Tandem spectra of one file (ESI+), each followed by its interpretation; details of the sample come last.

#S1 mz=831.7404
- 313.2760 | 19
- 523.4725 | 18 C33H63O4+
- 549.4843 | 422 C35H65O4+
- 551.4999 | 40 C35H67O4+
- 575.5020 | 190 C37H67O4+
- 577.5164 | 291 C37H69O4+
- 603.5392 | 150
- 744.5573 | 17
- 813.7328 | 31 C53H97O5+ (loss of H2O)
- 831.7401 | 999 C53H99O6+ (precursor)
What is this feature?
C53H99O6+; most likely C53H98O6 as [M+H]+. No structure assigned. Likely class: Glycerolipids. RT = 10.4 min

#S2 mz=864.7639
- 519.4402 | 66
- 549.4847 | 88 C35H65O4+
- 563.4650 | 19 C35H63O5+
- 565.4799 | 860 C35H65O5+
- 577.5170 | 645 C37H69O4+
- 591.4968 | 539 C37H67O5+
- 593.5073 | 31
- 605.5424 | 22
- 619.5283 | 41 C39H71O5+
- 829.7196 | 19
- 847.7335 | 127 C53H99O7+ (loss of NH3)
- 864.7574 | 999 C53H102NO7+ (precursor)
Annotation?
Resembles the [M+NH4]+ spectrum of TG 50:2 (m/z 848.7702); the precursor differs by +O. That gives C53H98O7 ([M+NH4]+). Suggests an extra oxygen (hydroxylated or oxidized form). The scaffold is a hypothesis. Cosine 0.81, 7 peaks. RT = 9.5 min

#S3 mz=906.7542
- 311.2404 | 10
- 339.2891 | 19 C21H39O3+
- 559.4647 | 18
- 561.4847 | 168 C36H65O4+
- 575.5004 | 61 C37H67O4+
- 577.5101 | 10
- 583.4791 | 16
- 589.5173 | 17 C38H69O4+
- 591.5369 | 29
- 597.4827 | 9
- 603.5328 | 160 C39H71O4+
- 607.4622 | 19 C39H61NO4+•
- 607.5311 | 19 C38H71O5+
- 609.4883 | 12 C40H65O4+
- 619.4733 | 11 C41H63O4+
- 623.5025 | 8 C41H67O4+
- 635.4951 | 9
- 635.5160 | 9
- 637.5166 | 39 C42H69O4+
- 647.4909 | 9
- 649.5148 | 17 C43H69O4+
- 824.6547 | 13
- 824.6843 | 46 C53H92O6+•
- 857.7734 | 11
- 889.6973 | 9
- 889.7457 | 26 C58H99NO5+•
- 889.8049 | 16
- 906.7599 | 999 C58H100NO6+ (precursor)
What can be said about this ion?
triacylglycerol; TG 55:8; C58H96O6; [M+NH4]+. RT = 10.0 min

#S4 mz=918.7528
- 265.2525 | 31
- 293.2225 | 32
- 309.2412 | 32
- 311.2364 | 72 C22H31O+
- 339.2894 | 122 C21H39O3+
- 493.3927 | 52
- 571.4617 | 32
- 573.4872 | 999 C37H65O4+
- 575.5013 | 41 C37H67O4+
- 577.5167 | 412 C37H69O4+
- 578.5200 | 58
- 579.5225 | 51
- 595.4692 | 72 C39H63O4+
- 597.4891 | 39
- 601.5185 | 281 C39H69O4+
- 603.5345 | 699 C39H71O4+
- 604.5382 | 104
- 605.5460 | 199 C39H73O4+
- 617.5084 | 54
- 618.5179 | 41
- 619.4697 | 153 C41H63O4+
- 619.5266 | 746 C39H71O5+
- 621.4850 | 40
- 631.5621 | 37
- 645.5471 | 33
- 649.5174 | 684 C43H69O4+
- 883.7712 | 165
- 901.7645 | 527
Identity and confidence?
Level 3: TG 56:9 | C59H96O6 | [M+NH4]+. RT = 10.0 min

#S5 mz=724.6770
- 313.2727 | 119 C19H37O3+
- 339.2888 | 247 C21H39O3+
- 425.4000 | 303 C27H53O3+
- 451.4159 | 129 C29H55O3+
- 664.4692 | 22
- 689.6445 | 999 C45H85O4+ (loss of H2O + NH3)
- 707.6564 | 76 C45H87O5+ (loss of NH3)
- 724.6818 | 531 C45H90NO5+ (precursor)
Annotation?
Fragments are those of a diacylglycerol. Mass fits DG 42:1, C45H86O5, as [M+NH4]+. RT = 9.6 min

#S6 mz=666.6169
- 135.1169 | 22
- 147.1171 | 26
- 159.1167 | 30
- 175.1454 | 21
- 287.2698 | 23
- 367.3340 | 321 C27H43+
- 369.3503 | 999 C27H45+
- 631.5732 | 23
- 649.5890 | 114 C45H77O2+ (loss of NH3)
- 666.6195 | 268 C45H80NO2+ (precursor)
Annotation?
Level 3: CE 18:2 | C45H76O2 | [M+NH4]+. RT = 10.8 min

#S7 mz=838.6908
- 491.4165 | 24
- 493.4231 | 189 C31H57O4+
- 517.4224 | 49 C33H57O4+
- 523.4728 | 167 C33H63O4+
- 534.4846 | 65 C34H64NO3+
- 537.4490 | 68 C33H61O5+
- 538.4468 | 33
- 539.4643 | 35
- 547.4669 | 45
- 551.5007 | 486 C35H67O4+
- 564.4658 | 32
- 565.4799 | 999 C35H65O5+
- 569.4508 | 96
- 571.4714 | 89 C37H63O4+
- 573.4868 | 36
- 575.5006 | 53 C37H67O4+
- 577.5226 | 64
- 578.5224 | 134
- 579.5236 | 242
- 593.5145 | 78 C37H69O5+
- 595.4720 | 79 C39H63O4+
- 653.5561 | 42
- 761.5108 | 77
- 773.5301 | 64
- 791.5479 | 33
- 820.7730 | 28
- 821.6474 | 56
- 821.7078 | 129
Best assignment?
The ion is C53H92NO6+. Likely class: Glycerolipids. RT = 9.5 min

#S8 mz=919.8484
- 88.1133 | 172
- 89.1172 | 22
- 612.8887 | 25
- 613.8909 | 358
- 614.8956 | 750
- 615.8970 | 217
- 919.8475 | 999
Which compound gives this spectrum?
Unassigned. RT = 10.4 min

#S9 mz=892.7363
- 311.2402 | 25
- 313.2716 | 12 C19H37O3+
- 339.2881 | 23 C21H39O3+
- 467.3706 | 11 C28H51O5+
- 545.4514 | 35
- 547.4703 | 241 C35H63O4+
- 569.4529 | 16 C37H61O4+
- 571.4708 | 19 C37H63O4+
- 573.4871 | 14 C37H65O4+
- 575.5002 | 63 C37H67O4+
- 577.5170 | 162 C37H69O4+
- 591.4968 | 19 C37H67O5+
- 593.4469 | 15
- 593.5109 | 105 C37H69O5+
- 595.4708 | 25 C39H63O4+
- 601.5137 | 46
- 603.5309 | 81 C39H71O4+
- 605.5474 | 25 C39H73O4+
- 619.5259 | 82 C39H71O5+
- 621.4862 | 51 C41H65O4+
- 623.5001 | 95 C41H67O4+
- 625.5169 | 12 C41H69O4+
- 647.5022 | 12 C43H67O4+
- 649.5149 | 55 C43H69O4+
- 857.7535 | 41
- 875.7323 | 110 C57H97NO5+•
- 889.8867 | 10
- 892.7434 | 999 C57H98NO6+ (precursor)
Best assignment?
The ion is C57H98NO6+. Likely class: Glycerolipids. RT = 9.9 min

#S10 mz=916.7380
- 279.2295 | 21
- 309.2392 | 22
- 311.2412 | 30
- 339.2887 | 49 C21H39O3+
- 571.4681 | 315 C37H63O4+
- 573.4827 | 22
- 575.5020 | 161 C37H67O4+
- 577.5189 | 43 C37H69O4+
- 591.5001 | 43 C37H67O5+
- 593.4590 | 22
- 593.5123 | 59 C37H69O5+
- 599.5026 | 56 C39H67O4+
- 601.5188 | 85 C39H69O4+
- 603.5333 | 999 C39H71O4+
- 617.5118 | 871 C39H69O5+
- 619.4709 | 112 C41H63O4+
- 627.5287 | 27
- 629.5482 | 69 C41H73O4+
- 631.5596 | 23
- 643.5197 | 27
- 645.5367 | 23
- 647.5018 | 185 C43H67O4+
- 649.5123 | 67
- 881.7546 | 98
- 899.6917 | 28
- 899.7631 | 412
What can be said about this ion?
Level 3: TG 56:10 | C59H94O6 | [M+NH4]+. RT = 9.8 min

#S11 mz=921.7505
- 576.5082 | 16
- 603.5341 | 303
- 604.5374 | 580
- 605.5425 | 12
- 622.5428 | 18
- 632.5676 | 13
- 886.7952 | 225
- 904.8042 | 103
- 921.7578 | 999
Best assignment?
Best ion formula, uncertain: C57H102NaO7+. RT = 9.6 min

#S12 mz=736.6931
- 74.0975 | 32
- 149.1342 | 28
- 161.1321 | 24
- 163.1489 | 21
- 178.9987 | 64
- 184.0730 | 92
- 186.0763 | 23
- 189.1649 | 37
- 215.1757 | 24
- 233.2330 | 32
- 247.2476 | 52
- 257.2293 | 47
- 301.2921 | 43
- 313.2855 | 33
- 369.3517 | 999 C27H45+
- 381.3619 | 167
- 383.3488 | 61
- 383.3750 | 189
- 431.2839 | 61
- 449.3029 | 35
- 663.4594 | 43
- 701.5825 | 235
- 718.5732 | 33
- 719.4851 | 100
- 719.5212 | 22
- 719.6747 | 34
- 736.6993 | 743 C50H90NO2+ (precursor)
Annotation?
Lipid: CE 23:2 (C50H86O2, [M+NH4]+). RT = 11.5 min

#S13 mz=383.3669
- 95.0867 | 25
- 109.1019 | 19 C8H13+
- 119.0849 | 16 C9H11+
- 121.1010 | 21 C9H13+
- 123.1166 | 19 C9H15+
- 133.1015 | 22 C10H13+
- 135.1166 | 23 C10H15+
- 147.1160 | 31 C11H15+
- 149.1324 | 25 C11H17+
- 161.1315 | 28 C12H17+
- 163.1478 | 25 C12H19+
- 175.1478 | 40 C13H19+
- 177.1630 | 16 C13H21+
- 189.1641 | 46 C14H21+
- 201.1633 | 17 C15H21+
- 203.1792 | 21 C15H23+
- 205.1945 | 24 C15H25+
- 215.1794 | 15 C16H23+
- 217.1948 | 22 C16H25+
- 229.1955 | 34 C17H25+
- 231.2094 | 16 C17H27+
- 257.2264 | 18 C19H29+
- 259.2429 | 17 C19H31+
- 271.2420 | 35 C20H31+
- 287.2740 | 49 C21H35+ (loss of C7H12)
- 301.2888 | 273 C22H37+ (loss of C6H10)
- 313.2890 | 137 C23H37+ (loss of C5H10)
- 383.3669 | 999 C28H47+ (precursor)
Identity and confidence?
The ion is C28H47+. RT = 11.0 min

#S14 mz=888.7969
- 88.1132 | 636
- 259.2050 | 22
- 313.2741 | 53 C19H37O3+
- 339.2885 | 81 C21H39O3+
- 549.4882 | 39
- 571.4716 | 28
- 575.5018 | 258 C37H67O4+
- 576.5145 | 23
- 577.5177 | 999 C37H69O4+
- 588.4640 | 26
- 589.4813 | 165 C37H65O5+
- 601.5204 | 58 C39H69O4+
- 603.5309 | 323 C39H71O4+
- 604.5386 | 42
- 605.5482 | 99 C39H73O4+
- 615.4968 | 56
- 617.5122 | 64 C39H69O5+
- 729.5938 | 36
- 853.7316 | 128
- 871.7322 | 405
- 885.8541 | 20
- 885.9651 | 24
Best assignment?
The ion is C56H106NO6+. RT = 10.0 min

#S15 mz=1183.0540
- 339.2900 | 11
- 575.5071 | 18
- 577.5136 | 15
- 601.5181 | 288
- 603.5356 | 174
- 627.5397 | 15
- 629.5460 | 14
- 631.5778 | 11
- 865.7654 | 41 C57H101O5+
- 883.7744 | 464 C57H103O6+
- 900.8029 | 25 C57H106NO6+
- 909.7946 | 24 C59H105O6+
- 1166.0404 | 10
- 1183.0577 | 999 C75H140NO8+ (precursor)
What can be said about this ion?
C75H140NO8+; most likely C75H136O8 as [M+NH4]+. No structure assigned. Likely class: Glycerolipids. RT = 11.4 min

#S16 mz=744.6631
- 369.3517 | 999 C27H45+
- 603.5330 | 105 C42H69NO+•
- 727.6355 | 34
- 744.6614 | 535 C51H86NO2+ (precursor)
Best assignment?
[M+NH4]+ of CE 24:5, C51H82O2 (rule-based lipid annotation). RT = 10.9 min

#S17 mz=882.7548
- 271.2390 | 6
- 275.2375 | 5 C19H31O+
- 289.2540 | 7 C20H33O+
- 293.2280 | 5 C22H29+
- 311.2378 | 9 C22H31O+
- 325.2742 | 7 C20H37O3+
- 339.2878 | 17 C21H39O3+
- 537.4863 | 107 C34H65O4+
- 547.4675 | 7
- 559.4731 | 99 C36H63O4+
- 561.4892 | 9 C36H65O4+
- 573.4844 | 96 C37H65O4+
- 583.4721 | 22 C38H63O4+
- 585.4906 | 7 C38H65O4+
- 587.5078 | 7
- 595.4721 | 7 C39H63O4+
- 597.4945 | 12
- 609.4882 | 24 C40H65O4+
- 613.5146 | 121 C40H69O4+
- 615.5328 | 7 C40H71O4+
- 623.5058 | 25 C41H67O4+
- 627.5328 | 32 C41H71O4+
- 639.5381 | 6 C42H71O4+
- 847.7213 | 11 C56H95O5+ (loss of H2O + NH3)
- 864.8177 | 27
- 865.7228 | 62 C56H97O6+ (loss of NH3)
- 882.7547 | 999 C56H100NO6+ (precursor)
Best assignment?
Lipid: TG 53:6 (C56H96O6, [M+NH4]+). Only the total of carbons and double bonds is known. RT = 10.1 min

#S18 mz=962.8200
- 311.2370 | 8 C22H31O+
- 339.2863 | 8
- 615.5358 | 25 C40H71O4+
- 617.5463 | 144 C40H73O4+
- 625.5157 | 9 C41H69O4+
- 627.5366 | 9 C41H71O4+
- 634.6432 | 10
- 637.5179 | 13 C42H69O4+
- 639.5308 | 32 C42H71O4+
- 641.5547 | 17
- 649.5187 | 28 C43H69O4+
- 651.5331 | 8 C43H71O4+
- 653.5409 | 7
- 663.5366 | 36 C44H71O4+
- 665.5498 | 9 C44H73O4+
- 675.5340 | 9 C45H71O4+
- 879.7507 | 8
- 880.7425 | 138 C56H98NO6+ (loss of C6H10)
- 944.8535 | 7
- 944.8871 | 9
- 945.7890 | 62 C62H105O6+ (loss of NH3)
- 959.7698 | 6
- 962.8156 | 999 C62H108NO6+ (precursor)
What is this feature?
The ion is C62H108NO6+. Likely class: Glycerolipids. RT = 10.4 min

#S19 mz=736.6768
- 179.0011 | 20
- 325.2735 | 41 C20H37O3+
- 339.2896 | 174 C21H39O3+
- 431.2856 | 21
- 437.3976 | 176 C28H53O3+
- 451.4165 | 49 C29H55O3+
- 463.3800 | 27
- 467.4088 | 26
- 603.5391 | 21
- 683.5579 | 40
- 701.6425 | 999 C46H85O4+ (loss of H2O + NH3)
- 719.5374 | 21
- 719.6033 | 32
- 719.6606 | 71
- 736.6730 | 467 C46H90NO5+ (precursor)
Identity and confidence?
C46H90NO5+; most likely C46H86O5 as [M+NH4]+. No structure assigned. Likely class: Glycerolipids. RT = 9.5 min

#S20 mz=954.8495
- 88.1132 | 48
- 102.1286 | 180
- 125.1121 | 15
- 265.2418 | 10
- 548.4799 | 10
- 563.5043 | 13 C36H67O4+
- 575.5057 | 20 C37H67O4+
- 576.5041 | 13
- 603.5328 | 41 C39H71O4+
- 655.5240 | 21
- 655.5659 | 18 C43H75O4+
- 674.5429 | 23
- 937.8649 | 11
- 951.6998 | 9
- 954.8439 | 999 C61H112NO6+ (precursor)
Annotation?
The ion is C61H112NO6+. Likely class: Glycerolipids. RT = 10.1 min

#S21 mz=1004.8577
- 119.0268 | 6
- 339.2863 | 8
- 367.2985 | 7 C26H39O+
- 601.5211 | 5
- 603.5322 | 107 C39H71O4+
- 629.5499 | 17 C41H73O4+
- 631.5549 | 8
- 679.5623 | 9 C45H75O4+
- 705.5756 | 169
- 707.5866 | 8
- 987.8346 | 89 C65H111O6+ (loss of NH3)
- 1004.8610 | 999 C65H114NO6+ (precursor)
Which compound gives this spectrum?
triacylglycerol; TG 62:8; C65H110O6; [M+NH4]+. RT = 10.6 min

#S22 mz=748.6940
- 161.1323 | 22
- 243.2103 | 21
- 287.2708 | 21
- 363.3231 | 25
- 367.3350 | 20
- 369.3519 | 999 C27H45+
- 731.6697 | 115 C51H87O2+ (loss of NH3)
- 748.6977 | 330 C51H90NO2+ (precursor)
What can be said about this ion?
cholesteryl ester; CE 24:3; C51H86O2; [M+NH4]+. RT = 11.3 min

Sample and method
Organism or sample type: Homo sapiens
Sample metadata: material: cells; genotype: TM6SF2 E167K overexpression; medium: delipidated serum DMEM; strain: HuH-7_Lok; time: 24 hours; treatment: BSA-oleic acid; dose: 200 uM; method: positive mode QTOF
Project: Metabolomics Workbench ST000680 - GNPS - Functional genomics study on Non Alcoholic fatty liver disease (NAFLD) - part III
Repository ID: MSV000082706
